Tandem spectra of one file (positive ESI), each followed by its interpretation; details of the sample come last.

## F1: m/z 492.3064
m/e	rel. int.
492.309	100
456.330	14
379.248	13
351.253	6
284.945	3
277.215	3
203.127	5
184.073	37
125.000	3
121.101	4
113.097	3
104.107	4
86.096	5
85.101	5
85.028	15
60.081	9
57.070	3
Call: [M+H]+ of LPC 16:2, C24H46NO7P (rule-based lipid annotation). Double-bond position and branching are not determined. Eluted at 804 s.
Peak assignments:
- 492.309 precursor
- 351.253 C21H35O4+
- 277.215 C18H29O2+
- 203.127 C10H19O4+
- 184.073 C5H15NO4P+
- 125.000 C2H6O4P+
- 121.101 C9H13+
- 113.097 C7H13O+
- 104.107 C5H14NO+
- 86.096 C5H12N+
- 85.101 C6H13+
- 85.028 C4H5O2+
- 60.081 C3H10N+
- 57.070 C4H9+

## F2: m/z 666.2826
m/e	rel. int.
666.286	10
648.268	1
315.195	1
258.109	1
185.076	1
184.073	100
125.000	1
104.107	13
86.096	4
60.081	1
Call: Unassigned. Eluted at 795 s.

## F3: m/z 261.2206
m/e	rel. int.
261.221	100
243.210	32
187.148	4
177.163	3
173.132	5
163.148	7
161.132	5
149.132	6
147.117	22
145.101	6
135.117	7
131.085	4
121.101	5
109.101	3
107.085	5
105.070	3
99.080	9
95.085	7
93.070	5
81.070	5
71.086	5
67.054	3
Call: Composition C18H29O+; not identified further. Confidence 1.00. Eluted at 812 s.
Peak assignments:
- 261.221 precursor
- 243.210 C18H27+ loss of H2O
- 187.148 C14H19+ loss of C4H10O
- 177.163 C13H21+ loss of C5H8O
- 173.132 C13H17+ loss of C5H12O
- 163.148 C12H19+ loss of C6H10O
- 161.132 C12H17+
- 149.132 C11H17+
- 147.117 C11H15+
- 145.101 C11H13+
- 135.117 C10H15+
- 131.085 C10H11+
- 121.101 C9H13+
- 109.101 C8H13+
- 107.085 C8H11+
- 105.070 C8H9+
- 99.080 C6H11O+
- 95.085 C7H11+
- 93.070 C7H9+
- 81.070 C6H9+
- 71.086 C5H11+
- 67.054 C5H7+

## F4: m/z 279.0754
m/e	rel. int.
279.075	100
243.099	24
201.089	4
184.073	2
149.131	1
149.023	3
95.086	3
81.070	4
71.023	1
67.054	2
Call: Likely formula C13H17ClO3 ([M+Na]+, ion C13H17ClNaO3+). Confidence 0.92. Eluted at 792 s.
Peak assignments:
- 279.075 precursor
- 243.099 C13H16NaO3+ loss of HCl
- 201.089 C11H14NaO2+ loss of C2H3ClO
- 95.086 C7H11+
- 81.070 C6H9+
- 67.054 C5H7+

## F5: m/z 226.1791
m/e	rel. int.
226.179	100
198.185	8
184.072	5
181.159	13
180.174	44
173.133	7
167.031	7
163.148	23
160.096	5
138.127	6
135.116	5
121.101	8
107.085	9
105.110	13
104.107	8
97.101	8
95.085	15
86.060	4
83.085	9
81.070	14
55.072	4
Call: Composition C13H24NO2+; not identified further. Confidence 1.00. Eluted at 801 s.
Ranked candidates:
- 13-amino-13-oxotridecanoic acid, NC(=O)CCCCCCCCCCCC(=O)O as [M+H-H2O]+ (in silico): 0.08
- 12-cyanododecanoic acid, N#CCCCCCCCCCCCC(=O)O as [M+H]+: 0.03
- other: 0.89
Peak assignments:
- 226.179 precursor
- 198.185 C12H24NO+ loss of CO
- 181.159 C12H21O+ loss of CH3NO
- 180.174 C12H22N+ loss of CH2O2
- 173.133 C13H17+ loss of 2 H2O + NH3
- 163.148 C12H19+ loss of CH5NO2
- 138.127 C9H16N+ loss of C4H8O2
- 135.116 C10H15+ loss of C3H9NO2
- 121.101 C9H13+
- 107.085 C8H11+
- 104.107 C5H14NO+
- 97.101 C7H13+
- 95.085 C7H11+
- 86.060 C4H8NO+
- 83.085 C6H11+
- 81.070 C6H9+

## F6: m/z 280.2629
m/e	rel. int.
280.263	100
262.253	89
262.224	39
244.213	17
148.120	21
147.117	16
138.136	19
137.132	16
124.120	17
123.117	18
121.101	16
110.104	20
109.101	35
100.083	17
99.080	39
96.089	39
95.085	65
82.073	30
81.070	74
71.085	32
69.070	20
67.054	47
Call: Composition C18H34NO+; not identified further. Confidence 0.99. Eluted at 822 s.
Peak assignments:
- 280.263 precursor
- 262.253 C18H32N+ loss of H2O
- 147.117 C11H15+
- 137.132 C10H17+
- 123.117 C9H15+
- 121.101 C9H13+
- 109.101 C8H13+
- 99.080 C6H11O+
- 95.085 C7H11+
- 81.070 C6H9+
- 71.085 C5H11+
- 69.070 C5H9+
- 67.054 C5H7+

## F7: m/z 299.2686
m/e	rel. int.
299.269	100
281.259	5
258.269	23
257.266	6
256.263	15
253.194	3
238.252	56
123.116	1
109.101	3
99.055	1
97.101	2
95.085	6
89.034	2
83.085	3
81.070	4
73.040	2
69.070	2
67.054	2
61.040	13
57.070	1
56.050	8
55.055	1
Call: Composition C17H35N2O2+; not identified further. Confidence 0.98. Eluted at 820 s.
Peak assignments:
- 299.269 precursor
- 281.259 C17H33N2O+ loss of H2O
- 256.263 C16H34NO+ loss of HNCO
- 238.252 C16H32N+ loss of CH3NO2
- 109.101 C8H13+
- 95.085 C7H11+
- 83.085 C6H11+
- 81.070 C6H9+
- 56.050 C3H6N+

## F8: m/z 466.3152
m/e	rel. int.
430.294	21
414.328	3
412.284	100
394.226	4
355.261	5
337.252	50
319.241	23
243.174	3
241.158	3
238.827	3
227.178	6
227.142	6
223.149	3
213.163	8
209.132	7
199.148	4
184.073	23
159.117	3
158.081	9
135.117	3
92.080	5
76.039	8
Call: Putatively glycocholic acid (C26H43NO6, [M+H]+): CC(CCC(=O)NCC(=O)O)C1CCC2C3C(O)CC4CC(O)CCC4(C)C3CC(O)C12C. Eluted at 796 s.
Peak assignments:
- 430.294 C26H40NO4+ loss of 2 H2O
- 412.284 C26H38NO3+ loss of 3 H2O
- 337.252 C24H33O+
- 319.241 C24H31+
- 227.178 C17H23+
- 227.142 C16H19O+
- 213.163 C16H21+
- 209.132 C16H17+
- 199.148 C15H19+
- 159.117 C12H15+
- 158.081 C7H12NO3+ (piece *C(C)CCC(=O)NCC(=O)O)
- 76.039 C2H6NO2+

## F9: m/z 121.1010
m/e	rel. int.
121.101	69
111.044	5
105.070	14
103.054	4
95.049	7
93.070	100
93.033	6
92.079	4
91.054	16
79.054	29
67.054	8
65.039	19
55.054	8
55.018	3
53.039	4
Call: Composition C9H13+; not identified further. Confidence 1.00. Eluted at 813 s.
Peak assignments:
- 121.101 precursor
- 105.070 C8H9+ loss of CH4
- 93.070 C7H9+ loss of C2H4
- 91.054 C7H7+ loss of C2H6
- 79.054 C6H7+ loss of C3H6
- 67.054 C5H7+ loss of C4H6
- 65.039 C5H5+ loss of C4H8
- 55.054 C4H7+ loss of C5H6
- 53.039 C4H5+ loss of C5H8

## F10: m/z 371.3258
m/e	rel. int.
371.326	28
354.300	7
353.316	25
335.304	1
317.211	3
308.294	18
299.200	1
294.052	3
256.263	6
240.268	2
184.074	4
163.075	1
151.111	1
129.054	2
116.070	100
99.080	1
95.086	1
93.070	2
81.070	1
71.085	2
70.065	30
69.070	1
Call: Composition C21H43N2O3+; not identified further. Likely class: Carboxylic acids and derivatives. Confidence 1.00. Eluted at 806 s.
Peak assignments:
- 371.326 precursor
- 354.300 C21H40NO3+ loss of NH3
- 353.316 C21H41N2O2+ loss of H2O
- 308.294 C20H38NO+ loss of CH5NO2
- 256.263 C16H34NO+
- 116.070 C5H10NO2+
- 70.065 C4H8N+

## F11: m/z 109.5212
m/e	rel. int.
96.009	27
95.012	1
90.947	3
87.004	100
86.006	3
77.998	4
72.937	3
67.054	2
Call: Not annotated. Eluted at 817 s.

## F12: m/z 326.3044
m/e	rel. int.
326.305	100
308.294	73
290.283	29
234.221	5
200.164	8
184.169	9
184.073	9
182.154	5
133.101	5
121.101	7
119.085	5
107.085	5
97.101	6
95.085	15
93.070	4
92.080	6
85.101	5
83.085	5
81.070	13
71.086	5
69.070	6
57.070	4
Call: Composition C20H40NO2+; not identified further. Confidence 0.99. Eluted at 818 s.
Peak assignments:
- 326.305 precursor
- 308.294 C20H38NO+ loss of H2O
- 290.283 C20H36N+ loss of 2 H2O
- 200.164 C11H22NO2+
- 184.169 C11H22NO+
- 182.154 C11H20NO+
- 133.101 C10H13+
- 121.101 C9H13+
- 119.085 C9H11+
- 107.085 C8H11+
- 97.101 C7H13+
- 95.085 C7H11+
- 93.070 C7H9+
- 85.101 C6H13+
- 83.085 C6H11+
- 81.070 C6H9+
- 71.086 C5H11+
- 69.070 C5H9+
- 57.070 C4H9+

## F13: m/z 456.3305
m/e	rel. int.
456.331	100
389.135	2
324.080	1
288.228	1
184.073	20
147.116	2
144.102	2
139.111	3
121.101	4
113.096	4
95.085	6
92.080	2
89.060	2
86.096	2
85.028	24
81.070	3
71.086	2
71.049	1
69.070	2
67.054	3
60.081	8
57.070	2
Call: Level 3: CAR 18:2;O2 | C25H45NO6 | [M+H]+. The places of the oxygens and of any double bond are not determined. Eluted at 799 s.
Peak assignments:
- 456.331 precursor
- 184.073 C9H12O4+•
- 147.116 C11H15+
- 144.102 C7H14NO2+
- 139.111 C9H15O+
- 121.101 C9H13+
- 113.096 C7H13O+
- 95.085 C7H11+
- 86.096 C5H12N+
- 85.028 C4H5O2+
- 81.070 C6H9+
- 71.086 C5H11+
- 71.049 C4H7O+
- 69.070 C5H9+
- 67.054 C5H7+
- 60.081 C3H10N+
- 57.070 C4H9+

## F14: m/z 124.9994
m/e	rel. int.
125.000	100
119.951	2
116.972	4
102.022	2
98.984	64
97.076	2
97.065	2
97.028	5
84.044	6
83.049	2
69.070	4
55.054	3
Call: Composition C2H6O4P+; not identified further. May be an in-source fragment. Confidence 0.97. Eluted at 797 s.
Peak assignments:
- 125.000 precursor
- 98.984 H4O4P+ loss of C2H2

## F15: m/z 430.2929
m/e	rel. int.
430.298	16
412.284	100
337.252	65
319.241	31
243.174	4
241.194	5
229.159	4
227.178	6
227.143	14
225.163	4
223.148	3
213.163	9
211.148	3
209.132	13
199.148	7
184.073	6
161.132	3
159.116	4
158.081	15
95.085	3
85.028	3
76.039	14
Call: Composition C26H40NO4+; not identified further. Confidence 1.00. Eluted at 797 s.
Peak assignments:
- 430.298 precursor
- 412.284 C26H38NO3+ loss of H2O
- 337.252 C24H33O+ loss of C2H7NO3
- 319.241 C24H31+
- 241.194 C18H25+
- 227.143 C16H19O+
- 213.163 C16H21+
- 209.132 C16H17+
- 199.148 C15H19+
- 158.081 C7H12NO3+
- 76.039 C2H6NO2+

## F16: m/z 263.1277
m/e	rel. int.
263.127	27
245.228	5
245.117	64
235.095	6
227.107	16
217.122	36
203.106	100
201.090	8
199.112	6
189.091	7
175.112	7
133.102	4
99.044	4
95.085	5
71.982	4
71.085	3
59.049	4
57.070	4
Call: Likely formula C15H18O4 ([M+H]+, ion C15H19O4+). Confidence 0.71. Eluted at 822 s.
Ranked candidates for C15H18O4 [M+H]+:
- CC(=CCC1=CC(=O)C(C)=C(C)C1=O)CCC(=O)O: 0.09
- Cc1c(O)cc(C=CC2(C)CCC(=O)O2)c(O)c1C: 0.08
- other: 0.83
Peak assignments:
- 263.127 precursor
- 245.117 C15H17O3+ loss of H2O
- 227.107 C15H15O2+ loss of 2 H2O
- 217.122 C14H17O2+ loss of CH2O2
- 203.106 C13H15O2+ loss of C2H4O2
- 201.090 C13H13O2+ loss of C2H6O2
- 199.112 C14H15O+ loss of CH2O2 + H2O
- 189.091 C12H13O2+ loss of C3H6O2
- 175.112 C12H15O+ loss of C3H4O3
- 133.102 C10H13+
- 99.044 C5H7O2+
- 95.085 C7H11+

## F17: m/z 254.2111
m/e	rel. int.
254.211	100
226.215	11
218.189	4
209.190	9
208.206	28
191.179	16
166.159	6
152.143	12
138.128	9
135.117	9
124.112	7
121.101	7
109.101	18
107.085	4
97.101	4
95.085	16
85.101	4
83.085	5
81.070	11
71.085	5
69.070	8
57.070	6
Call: Composition C15H28NO2+; not identified further. Confidence 0.97. Eluted at 822 s.
Peak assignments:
- 254.211 precursor
- 226.215 C14H28NO+ loss of CO
- 218.189 C15H24N+ loss of 2 H2O
- 209.190 C14H25O+ loss of CH3NO
- 208.206 C14H26N+ loss of CH2O2
- 191.179 C14H23+ loss of CH5NO2
- 166.159 C11H20N+ loss of C4H8O2
- 152.143 C10H18N+
- 138.128 C9H16N+
- 135.117 C10H15+
- 124.112 C8H14N+
- 121.101 C9H13+
- 109.101 C8H13+
- 107.085 C8H11+
- 97.101 C7H13+
- 95.085 C7H11+
- 85.101 C6H13+
- 83.085 C6H11+
- 81.070 C6H9+
- 71.085 C5H11+
- 69.070 C5H9+
- 57.070 C4H9+

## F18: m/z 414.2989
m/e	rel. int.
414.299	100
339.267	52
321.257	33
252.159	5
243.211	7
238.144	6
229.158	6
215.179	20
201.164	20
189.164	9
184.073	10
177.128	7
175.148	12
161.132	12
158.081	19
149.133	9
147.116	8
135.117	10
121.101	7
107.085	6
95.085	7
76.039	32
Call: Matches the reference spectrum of Glycoursodeoxycholic acid. Formula C26H43NO5, ion [M+H-2H2O]+, structure CC(CCC(=O)NCC(=O)O)C1CCC2C3C(O)CC4CC(O)CCC4(C)C3CCC12C. Isomers are not excluded. Eluted at 798 s.
Peak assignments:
- 414.299 precursor
- 339.267 C24H35O+ loss of C2H5NO2
- 321.257 C24H33+ loss of C2H7NO3
- 252.159 C14H22NO3+
- 243.211 C18H27+
- 238.144 C13H20NO3+
- 229.158 C16H21O+
- 215.179 C16H23+
- 201.164 C15H21+
- 189.164 C14H21+
- 177.128 C12H17O+
- 175.148 C13H19+
- 161.132 C12H17+
- 158.081 C7H12NO3+ (piece *C(C)CCC(=O)NCC(=O)O)
- 149.133 C11H17+
- 147.116 C11H15+
- 135.117 C10H15+
- 121.101 C9H13+
- 107.085 C8H11+
- 95.085 C7H11+
- 76.039 C2H6NO2+

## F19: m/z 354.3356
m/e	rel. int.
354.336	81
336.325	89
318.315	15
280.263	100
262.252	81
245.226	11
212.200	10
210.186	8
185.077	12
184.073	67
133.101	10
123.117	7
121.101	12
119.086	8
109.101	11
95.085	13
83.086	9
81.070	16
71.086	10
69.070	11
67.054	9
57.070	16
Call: Ion C22H44NO2+; neutral C22H43NO2, RDBE 2; structure open. Eluted at 824 s.
Peak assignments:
- 354.336 precursor
- 336.325 C22H42NO+ loss of H2O
- 318.315 C22H40N+ loss of 2 H2O
- 280.263 C18H34NO+ loss of C4H10O
- 212.200 C13H26NO+
- 210.186 C13H24NO+
- 133.101 C10H13+
- 123.117 C9H15+
- 121.101 C9H13+
- 119.086 C9H11+
- 109.101 C8H13+
- 95.085 C7H11+
- 83.086 C6H11+
- 81.070 C6H9+
- 71.086 C5H11+
- 69.070 C5H9+
- 67.054 C5H7+
- 57.070 C4H9+

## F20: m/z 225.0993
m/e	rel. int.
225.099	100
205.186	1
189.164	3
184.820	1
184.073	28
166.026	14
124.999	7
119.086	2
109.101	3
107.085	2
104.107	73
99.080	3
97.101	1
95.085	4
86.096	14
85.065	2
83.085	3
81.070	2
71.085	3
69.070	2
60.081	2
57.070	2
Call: Composition C7H18N2O4P+; not identified further. Another ion of the same compound would help confirm this. Confidence 0.98. Eluted at 802 s.
Peak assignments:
- 225.099 precursor
- 184.073 C5H15NO4P+ loss of C2H3N
- 166.026 C4H9NO4P+ loss of C3H9N
- 124.999 C2H6O4P+
- 104.107 C5H14NO+
- 99.080 C6H11O+
- 95.085 C7H11+
- 86.096 C5H12N+
- 71.085 C5H11+

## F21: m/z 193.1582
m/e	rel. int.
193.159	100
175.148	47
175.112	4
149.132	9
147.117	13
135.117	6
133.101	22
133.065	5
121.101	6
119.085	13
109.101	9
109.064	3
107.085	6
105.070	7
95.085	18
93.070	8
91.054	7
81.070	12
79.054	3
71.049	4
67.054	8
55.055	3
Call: Composition C13H21O+; not identified further. Confidence 1.00. Eluted at 816 s.
Peak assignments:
- 193.159 precursor
- 175.148 C13H19+ loss of H2O
- 149.132 C11H17+ loss of C2H4O
- 147.117 C11H15+ loss of C2H6O
- 135.117 C10H15+ loss of C3H6O
- 133.101 C10H13+ loss of C3H8O
- 121.101 C9H13+ loss of C4H8O
- 119.085 C9H11+ loss of C4H10O
- 109.101 C8H13+ loss of C5H8O
- 109.064 C7H9O+ loss of C6H12
- 107.085 C8H11+ loss of C5H10O
- 105.070 C8H9+ loss of C5H12O
- 95.085 C7H11+ loss of C6H10O
- 93.070 C7H9+
- 91.054 C7H7+
- 81.070 C6H9+
- 79.054 C6H7+
- 71.049 C4H7O+
- 67.054 C5H7+
- 55.055 C4H7+

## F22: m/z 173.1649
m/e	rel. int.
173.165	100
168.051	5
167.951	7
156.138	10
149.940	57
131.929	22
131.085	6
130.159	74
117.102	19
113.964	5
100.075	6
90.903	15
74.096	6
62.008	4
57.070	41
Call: Likely formula C9H20N2O ([M+H]+, ion C9H21N2O+). Confidence 0.98. Eluted at 799 s.
Ranked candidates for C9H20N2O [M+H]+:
- 1,1-dibutylurea, CCCCN(CCCC)C(N)=O: 0.20
- other: 0.80
Peak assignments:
- 173.165 precursor
- 156.138 C9H18NO+ loss of NH3
- 130.159 C8H20N+ loss of HNCO
- 117.102 C5H13N2O+ loss of C4H8
- 100.075 C5H10NO+ loss of C4H11N
- 74.096 C4H12N+ loss of C5H9NO
- 57.070 C4H9+

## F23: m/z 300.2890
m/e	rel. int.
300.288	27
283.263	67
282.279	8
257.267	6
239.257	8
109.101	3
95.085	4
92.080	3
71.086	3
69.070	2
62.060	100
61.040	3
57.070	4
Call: Level 2: Palmitoylethanolamide | C18H37NO2 | [M+H]+ | C(CCCCCCCCCCCC)CCC(=O)NCCO In shorthand, NAE 16:0. Chain, branch and double-bond positions are not determined. Eluted at 824 s.
Peak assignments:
- 300.288 precursor
- 283.263 C18H35O2+ loss of NH3
- 282.279 C18H36NO+ loss of H2O
- 109.101 C8H13+
- 95.085 C7H11+
- 71.086 C5H11+
- 69.070 C5H9+
- 62.060 C2H8NO+
- 57.070 C4H9+

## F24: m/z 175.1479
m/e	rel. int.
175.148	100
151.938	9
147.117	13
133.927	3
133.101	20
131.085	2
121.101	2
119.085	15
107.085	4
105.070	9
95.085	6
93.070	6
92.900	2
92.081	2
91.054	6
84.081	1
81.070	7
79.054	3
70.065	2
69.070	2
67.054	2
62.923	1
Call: Composition C13H19+; not identified further. Confidence 1.00. Eluted at 818 s.
Peak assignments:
- 175.148 precursor
- 147.117 C11H15+ loss of C2H4
- 133.101 C10H13+ loss of C3H6
- 131.085 C10H11+ loss of C3H8
- 121.101 C9H13+ loss of C4H6
- 119.085 C9H11+ loss of C4H8
- 107.085 C8H11+ loss of C5H8
- 105.070 C8H9+ loss of C5H10
- 95.085 C7H11+ loss of C6H8
- 93.070 C7H9+ loss of C6H10
- 91.054 C7H7+ loss of C6H12
- 81.070 C6H9+ loss of C7H10
- 79.054 C6H7+ loss of C7H12
- 69.070 C5H9+
- 67.054 C5H7+

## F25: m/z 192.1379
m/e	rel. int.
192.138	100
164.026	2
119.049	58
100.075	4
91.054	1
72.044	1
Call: Composition C12H18NO+; not identified further. Confidence 1.00. Eluted at 820 s.
Peak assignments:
- 192.138 precursor
- 119.049 C8H7O+ loss of C4H11N
- 100.075 C5H10NO+ loss of C7H8

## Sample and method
Source: Homo sapiens
Sample: material: serum; method: LC-MS/MS positive, data-dependent MS2 setting IE2
Title: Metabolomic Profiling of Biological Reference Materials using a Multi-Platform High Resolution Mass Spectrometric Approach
Tags: Metabolomics, Biofluid
